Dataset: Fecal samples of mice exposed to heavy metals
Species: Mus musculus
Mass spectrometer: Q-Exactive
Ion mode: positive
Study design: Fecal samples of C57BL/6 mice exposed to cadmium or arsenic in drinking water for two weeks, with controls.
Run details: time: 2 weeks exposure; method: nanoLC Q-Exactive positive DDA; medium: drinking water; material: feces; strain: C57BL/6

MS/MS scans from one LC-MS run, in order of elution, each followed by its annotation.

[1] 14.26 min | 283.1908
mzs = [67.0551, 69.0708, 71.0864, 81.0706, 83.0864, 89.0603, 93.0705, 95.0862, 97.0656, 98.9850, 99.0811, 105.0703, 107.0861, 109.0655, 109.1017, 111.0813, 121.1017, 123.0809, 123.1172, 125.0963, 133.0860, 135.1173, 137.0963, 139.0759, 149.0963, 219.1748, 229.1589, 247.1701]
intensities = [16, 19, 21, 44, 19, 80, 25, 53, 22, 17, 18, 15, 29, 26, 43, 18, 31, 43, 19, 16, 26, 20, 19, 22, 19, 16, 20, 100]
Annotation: Ion C16H27O4+, likely [M+H]+ of C16H26O4; structure open.
Assigned peaks: 67.0551 C5H7+ | 69.0708 C5H9+ | 71.0864 C5H11+ | 81.0706 C6H9+ | 83.0864 C6H11+ | 93.0705 C7H9+ loss of C9H18O4 | 95.0862 C7H11+ loss of C9H16O4 | 97.0656 C6H9O+ loss of C10H18O3 | 99.0811 C6H11O+ loss of C10H16O3 | 105.0703 C8H9+ loss of C8H18O4 | 107.0861 C8H11+ loss of C8H16O4 | 109.0655 C7H9O+ loss of C9H18O3 | 109.1017 C8H13+ loss of C8H14O4 | 111.0813 C7H11O+ loss of C9H16O3 | 121.1017 C9H13+ loss of C7H14O4 | 123.0809 C8H11O+ loss of C8H16O3 | 123.1172 C9H15+ loss of C7H12O4 | 125.0963 C8H13O+ loss of C8H14O3 | 135.1173 C10H15+ loss of C6H12O4 | 137.0963 C9H13O+ loss of C7H14O3 | 139.0759 C8H11O2+ loss of C8H16O2 | 149.0963 C10H13O+ loss of C6H14O3 | 219.1748 C15H23O+ loss of CH2O2 + H2O | 229.1589 C16H21O+ loss of 3 H2O | 247.1701 C16H23O2+ loss of 2 H2O

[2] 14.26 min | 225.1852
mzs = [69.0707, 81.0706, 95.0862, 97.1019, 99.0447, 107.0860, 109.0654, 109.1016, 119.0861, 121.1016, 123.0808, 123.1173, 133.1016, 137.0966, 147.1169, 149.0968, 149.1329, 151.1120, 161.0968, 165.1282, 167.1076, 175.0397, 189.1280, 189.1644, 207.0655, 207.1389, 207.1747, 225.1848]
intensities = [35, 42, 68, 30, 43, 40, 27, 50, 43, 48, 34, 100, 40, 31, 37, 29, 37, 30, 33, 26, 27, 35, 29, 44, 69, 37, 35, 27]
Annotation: Ion formula C14H25O2+; adduct and structure open.
Assigned peaks: 69.0707 C5H9+ loss of C9H16O2 | 81.0706 C6H9+ loss of C8H16O2 | 95.0862 C7H11+ loss of C7H14O2 | 97.1019 C7H13+ loss of C7H12O2 | 99.0447 C5H7O2+ loss of C9H18 | 107.0860 C8H11+ loss of C6H14O2 | 109.0654 C7H9O+ loss of C7H16O | 109.1016 C8H13+ loss of C6H12O2 | 119.0861 C9H11+ loss of C5H14O2 | 121.1016 C9H13+ loss of C5H12O2 | 123.0808 C8H11O+ loss of C6H14O | 123.1173 C9H15+ loss of C5H10O2 | 137.0966 C9H13O+ loss of C5H12O | 147.1169 C11H15+ loss of C3H10O2 | 149.1329 C11H17+ loss of C3H8O2 | 151.1120 C10H15O+ loss of C4H10O | 165.1282 C11H17O+ loss of C3H8O | 167.1076 C10H15O2+ loss of C4H10 | 189.1644 C14H21+ loss of 2 H2O | 207.1747 C14H23O+ loss of H2O | 225.1848 C14H25O2+ (precursor)

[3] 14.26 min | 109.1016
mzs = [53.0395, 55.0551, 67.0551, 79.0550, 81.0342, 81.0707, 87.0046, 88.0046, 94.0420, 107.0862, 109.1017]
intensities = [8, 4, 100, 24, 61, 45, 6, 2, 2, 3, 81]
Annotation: Ion formula C8H13+; adduct and structure open.
Assigned peaks: 53.0395 C4H5+ loss of C4H8 | 55.0551 C4H7+ loss of C4H6 | 67.0551 C5H7+ loss of C3H6 | 79.0550 C6H7+ loss of C2H6 | 81.0707 C6H9+ loss of C2H4 | 109.1017 C8H13+ (precursor)

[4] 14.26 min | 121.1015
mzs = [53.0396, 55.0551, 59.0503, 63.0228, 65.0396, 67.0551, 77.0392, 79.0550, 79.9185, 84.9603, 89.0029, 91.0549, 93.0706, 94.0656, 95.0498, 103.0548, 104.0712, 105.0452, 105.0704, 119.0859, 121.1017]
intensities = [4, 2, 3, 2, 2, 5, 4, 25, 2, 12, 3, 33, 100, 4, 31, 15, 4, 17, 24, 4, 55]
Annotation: Ion formula C9H13+; adduct and structure open.
Assigned peaks: 53.0396 C4H5+ loss of C5H8 | 67.0551 C5H7+ loss of C4H6 | 79.0550 C6H7+ loss of C3H6 | 91.0549 C7H7+ loss of C2H6 | 93.0706 C7H9+ loss of C2H4 | 105.0704 C8H9+ loss of CH4 | 121.1017 C9H13+ (precursor)
Candidates for C9H14O [M+H-H2O]+, with the chance of each: 2-methylocta-3,5,7-trien-2-ol, C=CC=CC=CC(C)(C)O (0.13) | nona-3,5,7-trien-2-ol, CC=CC=CC=CC(C)O (0.09) | 2,6-dimethylhept-5-en-3-yn-2-ol, CC(C)=CC#CC(C)(C)O (0.04) | something else (0.74)

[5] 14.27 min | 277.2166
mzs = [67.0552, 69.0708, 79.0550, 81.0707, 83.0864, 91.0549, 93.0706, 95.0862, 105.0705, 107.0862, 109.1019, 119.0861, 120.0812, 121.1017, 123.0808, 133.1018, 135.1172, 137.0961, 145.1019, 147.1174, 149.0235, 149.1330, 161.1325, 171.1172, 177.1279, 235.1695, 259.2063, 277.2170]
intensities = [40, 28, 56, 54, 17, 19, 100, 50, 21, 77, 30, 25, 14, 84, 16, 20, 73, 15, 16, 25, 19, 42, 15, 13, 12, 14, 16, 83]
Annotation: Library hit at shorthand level: FA 18:3;O | C18H30O3 | [M+H-H2O]+. The places of the oxygens and of any double bond are not determined.
Assigned peaks: 67.0552 C5H7+ | 69.0708 C5H9+ | 79.0550 C6H7+ loss of C12H22O2 | 81.0707 C6H9+ loss of C12H20O2 | 83.0864 C6H11+ loss of C12H18O2 | 91.0549 C7H7+ loss of C11H22O2 | 93.0706 C7H9+ loss of C11H20O2 | 95.0862 C7H11+ loss of C11H18O2 | 105.0705 C8H9+ loss of C10H20O2 | 107.0862 C8H11+ loss of C10H18O2 | 109.1019 C8H13+ loss of C10H16O2 | 119.0861 C9H11+ loss of C9H18O2 | 121.1017 C9H13+ loss of C9H16O2 | 133.1018 C10H13+ loss of C8H16O2 | 135.1172 C10H15+ loss of C8H14O2 | 137.0961 C9H13O+ loss of C9H16O | 145.1019 C11H13+ loss of C7H16O2 | 147.1174 C11H15+ loss of C7H14O2 | 149.1330 C11H17+ loss of C7H12O2 | 161.1325 C12H17+ loss of C6H12O2 | 177.1279 C12H17O+ loss of C6H12O | 235.1695 C15H23O2+ loss of C3H6 | 259.2063 C18H27O+ loss of H2O | 277.2170 C18H29O2+ (precursor)

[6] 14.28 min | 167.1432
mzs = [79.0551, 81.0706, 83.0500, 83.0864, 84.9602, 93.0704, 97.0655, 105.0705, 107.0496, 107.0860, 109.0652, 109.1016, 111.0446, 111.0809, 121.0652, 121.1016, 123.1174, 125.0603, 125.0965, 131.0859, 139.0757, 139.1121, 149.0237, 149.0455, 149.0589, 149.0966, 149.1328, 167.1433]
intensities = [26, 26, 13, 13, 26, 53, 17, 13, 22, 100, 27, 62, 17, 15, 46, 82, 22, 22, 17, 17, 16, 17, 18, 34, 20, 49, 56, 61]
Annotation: Ion formula C11H19O+; adduct and structure open.
Assigned peaks: 79.0551 C6H7+ loss of C5H12O | 81.0706 C6H9+ loss of C5H10O | 83.0500 C5H7O+ loss of C6H12 | 83.0864 C6H11+ loss of C5H8O | 93.0704 C7H9+ loss of C4H10O | 97.0655 C6H9O+ loss of C5H10 | 105.0705 C8H9+ loss of C3H10O | 107.0860 C8H11+ loss of C3H8O | 109.0652 C7H9O+ loss of C4H10 | 109.1016 C8H13+ loss of C3H6O | 111.0809 C7H11O+ loss of C4H8 | 121.1016 C9H13+ loss of C2H6O | 123.1174 C9H15+ loss of C2H4O | 125.0965 C8H13O+ loss of C3H6 | 139.1121 C9H15O+ loss of C2H4 | 149.1328 C11H17+ loss of H2O | 167.1433 C11H19O+ (precursor)

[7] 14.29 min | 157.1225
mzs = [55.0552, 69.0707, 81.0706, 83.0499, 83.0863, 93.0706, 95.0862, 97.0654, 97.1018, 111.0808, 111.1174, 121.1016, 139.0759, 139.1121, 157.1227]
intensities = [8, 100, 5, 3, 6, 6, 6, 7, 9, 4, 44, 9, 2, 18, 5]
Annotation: Ion C9H17O2+, likely [M+H]+ of C9H16O2; structure open. Likely class: Lactones.
Assigned peaks: 55.0552 C4H7+ loss of C5H10O2 | 69.0707 C5H9+ loss of C4H8O2 | 81.0706 C6H9+ loss of C3H8O2 | 83.0863 C6H11+ loss of C3H6O2 | 93.0706 C7H9+ loss of C2H8O2 | 95.0862 C7H11+ loss of C2H6O2 | 97.0654 C6H9O+ loss of C3H8O | 97.1018 C7H13+ loss of C2H4O2 | 111.0808 C7H11O+ loss of C2H6O | 111.1174 C8H15+ loss of CH2O2 | 121.1016 C9H13+ loss of 2 H2O | 139.1121 C9H15O+ loss of H2O | 157.1227 C9H17O2+ (precursor)
Candidates for C9H16O2 [M+H]+, with the chance of each: Delta-nonalactone, CCCCC1CCCC(=O)O1 (0.05) | 5-butan-2-yl-3-methyloxolan-2-one, CCC(C)C1CC(C)C(=O)O1 (0.04) | 3-methyl-6-propyloxan-2-one, CCCC1CCC(C)C(=O)O1 (0.04) | 7-ethyl-3-methyloxepan-2-one, CCC1CCCC(C)C(=O)O1 (0.04) | something else (0.83)

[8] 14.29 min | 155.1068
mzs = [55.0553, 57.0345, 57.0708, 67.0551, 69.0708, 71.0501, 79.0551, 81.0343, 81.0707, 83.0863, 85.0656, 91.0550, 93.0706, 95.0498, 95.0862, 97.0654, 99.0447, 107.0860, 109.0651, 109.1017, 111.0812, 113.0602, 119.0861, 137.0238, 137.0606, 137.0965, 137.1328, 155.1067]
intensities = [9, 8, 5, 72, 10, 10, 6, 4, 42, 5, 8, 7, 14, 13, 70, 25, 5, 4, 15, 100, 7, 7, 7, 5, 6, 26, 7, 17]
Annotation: Ion formula C9H15O2+; adduct and structure open.
Assigned peaks: 55.0553 C4H7+ loss of C5H8O2 | 57.0345 C3H5O+ loss of C6H10O | 57.0708 C4H9+ loss of C5H6O2 | 67.0551 C5H7+ loss of C4H8O2 | 69.0708 C5H9+ loss of C4H6O2 | 71.0501 C4H7O+ loss of C5H8O | 79.0551 C6H7+ loss of C3H8O2 | 81.0343 C5H5O+ loss of C4H10O | 81.0707 C6H9+ loss of C3H6O2 | 83.0863 C6H11+ loss of C3H4O2 | 85.0656 C5H9O+ loss of C4H6O | 91.0550 C7H7+ loss of C2H8O2 | 93.0706 C7H9+ loss of C2H6O2 | 95.0498 C6H7O+ loss of C3H8O | 95.0862 C7H11+ loss of C2H4O2 | 97.0654 C6H9O+ loss of C3H6O | 99.0447 C5H7O2+ loss of C4H8 | 107.0860 C8H11+ loss of CH4O2 | 109.0651 C7H9O+ loss of C2H6O | 109.1017 C8H13+ loss of CH2O2 | 111.0812 C7H11O+ loss of C2H4O | 113.0602 C6H9O2+ loss of C3H6 | 119.0861 C9H11+ loss of 2 H2O | 137.0965 C9H13O+ loss of H2O | 155.1067 C9H15O2+ (precursor)

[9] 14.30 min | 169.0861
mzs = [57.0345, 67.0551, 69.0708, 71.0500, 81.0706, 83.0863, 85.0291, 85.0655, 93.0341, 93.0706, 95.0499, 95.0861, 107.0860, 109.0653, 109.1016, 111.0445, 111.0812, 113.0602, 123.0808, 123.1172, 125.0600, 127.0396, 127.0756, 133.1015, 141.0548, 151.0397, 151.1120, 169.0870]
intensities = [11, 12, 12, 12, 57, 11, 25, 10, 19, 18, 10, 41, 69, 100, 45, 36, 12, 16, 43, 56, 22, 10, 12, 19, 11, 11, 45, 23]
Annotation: Ion formula C9H13O3+; adduct and structure open.
Assigned peaks: 57.0345 C3H5O+ loss of C6H8O2 | 67.0551 C5H7+ loss of C4H6O3 | 69.0708 C5H9+ loss of C4H4O3 | 71.0500 C4H7O+ loss of C5H6O2 | 81.0706 C6H9+ loss of C3H4O3 | 83.0863 C6H11+ loss of C3H2O3 | 85.0291 C4H5O2+ loss of C5H8O | 85.0655 C5H9O+ loss of C4H4O2 | 93.0341 C6H5O+ loss of C3H8O2 | 93.0706 C7H9+ loss of C2H4O3 | 95.0499 C6H7O+ loss of C3H6O2 | 95.0861 C7H11+ loss of C2H2O3 | 107.0860 C8H11+ loss of CH2O3 | 109.0653 C7H9O+ loss of C2H4O2 | 111.0445 C6H7O2+ loss of C3H6O | 111.0812 C7H11O+ loss of C2H2O2 | 113.0602 C6H9O2+ loss of C3H4O | 123.0808 C8H11O+ loss of CH2O2 | 125.0600 C7H9O2+ loss of C2H4O | 127.0396 C6H7O3+ loss of C3H6 | 127.0756 C7H11O2+ loss of C2H2O | 141.0548 C7H9O3+ loss of C2H4 | 169.0870 C9H13O3+ (precursor)

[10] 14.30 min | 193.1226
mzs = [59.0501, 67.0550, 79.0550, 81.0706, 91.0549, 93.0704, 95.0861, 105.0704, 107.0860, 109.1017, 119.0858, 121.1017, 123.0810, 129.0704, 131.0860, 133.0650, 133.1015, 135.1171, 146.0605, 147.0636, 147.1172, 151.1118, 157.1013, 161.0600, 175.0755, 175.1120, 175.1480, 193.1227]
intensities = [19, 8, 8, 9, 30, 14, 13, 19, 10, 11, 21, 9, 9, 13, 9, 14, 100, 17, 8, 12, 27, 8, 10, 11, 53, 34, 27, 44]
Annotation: Ion formula C12H17O2+; adduct and structure open.
Assigned peaks: 59.0501 C3H7O+ loss of C9H10O | 67.0550 C5H7+ loss of C7H10O2 | 79.0550 C6H7+ loss of C6H10O2 | 81.0706 C6H9+ loss of C6H8O2 | 91.0549 C7H7+ loss of C5H10O2 | 93.0704 C7H9+ loss of C5H8O2 | 95.0861 C7H11+ loss of C5H6O2 | 105.0704 C8H9+ loss of C4H8O2 | 107.0860 C8H11+ loss of C4H6O2 | 109.1017 C8H13+ loss of C4H4O2 | 119.0858 C9H11+ loss of C3H6O2 | 121.1017 C9H13+ loss of C3H4O2 | 123.0810 C8H11O+ loss of C4H6O | 129.0704 C10H9+ loss of C2H8O2 | 131.0860 C10H11+ loss of C2H6O2 | 133.0650 C9H9O+ loss of C3H8O | 133.1015 C10H13+ loss of C2H4O2 | 135.1171 C10H15+ loss of C2H2O2 | 147.1172 C11H15+ loss of CH2O2 | 151.1118 C10H15O+ loss of C2H2O | 157.1013 C12H13+ loss of 2 H2O | 175.1120 C12H15O+ loss of H2O | 193.1227 C12H17O2+ (precursor)

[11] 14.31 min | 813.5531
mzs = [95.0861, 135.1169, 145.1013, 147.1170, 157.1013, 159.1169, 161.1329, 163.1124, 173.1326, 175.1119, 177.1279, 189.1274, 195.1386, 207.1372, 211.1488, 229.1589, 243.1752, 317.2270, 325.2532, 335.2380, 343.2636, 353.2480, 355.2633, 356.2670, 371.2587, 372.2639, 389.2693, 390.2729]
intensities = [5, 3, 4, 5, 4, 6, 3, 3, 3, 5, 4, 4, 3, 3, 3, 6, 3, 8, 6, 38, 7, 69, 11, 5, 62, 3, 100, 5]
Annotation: Ion formula C48H77O10+; adduct and structure open. Likely class: Steroids and steroid derivatives.
Assigned peaks: 95.0861 C7H11+ | 145.1013 C11H13+ | 147.1170 C11H15+ | 157.1013 C12H13+ | 159.1169 C12H15+ | 175.1119 C12H15O+ | 177.1279 C12H17O+ | 189.1274 C13H17O+ | 229.1589 C16H21O+ | 317.2270 C24H29+ | 325.2532 C23H33O+ | 335.2380 C24H31O+ | 343.2636 C23H35O2+ | 353.2480 C24H33O2+ | 355.2633 C24H35O2+ | 371.2587 C24H35O3+ | 389.2693 C24H37O4+

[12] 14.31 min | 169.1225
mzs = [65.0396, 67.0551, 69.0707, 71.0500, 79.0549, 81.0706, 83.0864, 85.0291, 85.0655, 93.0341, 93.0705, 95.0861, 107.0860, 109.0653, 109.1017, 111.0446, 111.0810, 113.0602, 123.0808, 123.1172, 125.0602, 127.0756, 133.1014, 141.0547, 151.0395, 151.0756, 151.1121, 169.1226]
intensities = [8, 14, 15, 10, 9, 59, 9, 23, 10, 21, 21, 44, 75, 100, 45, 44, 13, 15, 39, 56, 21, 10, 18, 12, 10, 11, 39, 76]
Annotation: Ion formula C10H17O2+; adduct and structure open.
Assigned peaks: 65.0396 C5H5+ loss of C5H12O2 | 67.0551 C5H7+ loss of C5H10O2 | 69.0707 C5H9+ loss of C5H8O2 | 71.0500 C4H7O+ loss of C6H10O | 79.0549 C6H7+ loss of C4H10O2 | 81.0706 C6H9+ loss of C4H8O2 | 83.0864 C6H11+ loss of C4H6O2 | 85.0291 C4H5O2+ loss of C6H12 | 85.0655 C5H9O+ loss of C5H8O | 93.0705 C7H9+ loss of C3H8O2 | 95.0861 C7H11+ loss of C3H6O2 | 107.0860 C8H11+ loss of C2H6O2 | 109.0653 C7H9O+ loss of C3H8O | 109.1017 C8H13+ loss of C2H4O2 | 111.0446 C6H7O2+ loss of C4H10 | 111.0810 C7H11O+ loss of C3H6O | 113.0602 C6H9O2+ loss of C4H8 | 123.0808 C8H11O+ loss of C2H6O | 123.1172 C9H15+ loss of CH2O2 | 125.0602 C7H9O2+ loss of C3H8 | 127.0756 C7H11O2+ loss of C3H6 | 133.1014 C10H13+ loss of 2 H2O | 151.1121 C10H15O+ loss of H2O | 169.1226 C10H17O2+ (precursor)
